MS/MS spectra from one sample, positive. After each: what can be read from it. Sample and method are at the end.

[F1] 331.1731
BIG PEAKS (> 30 %) at m/z 259.1517 [C11H24NaO5+ loss of C3H4O2], 331.1720 [precursor].
MID-SIZE PEAKS (5–30 %) at m/z 245.0998 [C9H18NaO6+ loss of C5H10O].
SMALL PEAKS (≤ 5 %) at m/z 130.0654, 273.1301, 314.1373.
ID: Ion C14H28NaO7+, likely [M+Na]+ of C14H28O7; structure open. Estimated probability 0.97. It comes off at 4.8 min.

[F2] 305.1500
BIG PEAKS (> 30 %) at m/z 136.0759 [C8H10NO+ loss of C8H11NO3], 164.0708 [C9H10NO2+ loss of C7H11NO2].
MID-SIZE PEAKS (5–30 %) at m/z 124.0756 [C7H10NO+ loss of C9H11NO3], 152.0708 [C8H10NO2+ loss of C8H11NO2], 182.0815 [C9H12NO3+ loss of C7H9NO], 287.1382.
SMALL PEAKS (≤ 5 %) at m/z 95.0858, 122.0603, 157.1013, 170.0810 [C8H12NO3+ loss of C8H9NO], 245.1540.
ID: Ion formula C16H21N2O4+; adduct and structure open. Likely class: Pyridines and derivatives. Estimated probability 1.00. It comes off at 4.8 min.

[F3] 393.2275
BIG PEAKS (> 30 %) at m/z 89.0598, 133.0861, 361.1394.
MID-SIZE PEAKS (5–30 %) at m/z 87.0443 [C4H7O2+], 131.0708 [C6H11O3+], 177.1123, 197.1175 [C11H17O3+ loss of C11H16O3], 241.0967, 287.1013, 301.1136, 311.1281, 329.1393, 347.0467, 357.1325, 375.1441.
SMALL PEAKS (≤ 5 %) at m/z 93.0701, 109.0650, 135.0807, 161.0961, 173.0964, 177.0907, 179.1065, 255.1373, 269.0911, 269.1172, 283.1320, 301.1461, 347.1476.
ID: Ion formula C22H33O6+; adduct and structure open. Estimated probability 0.95. It comes off at 4.9 min.

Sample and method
Source: Pseudo-nitzschia delicatissima
MS platform: Q-Exactive
Extract: unfiltered
Material: culture dissolved organic matter
Data set: Pseudonitzschia Metabolomes
Accession: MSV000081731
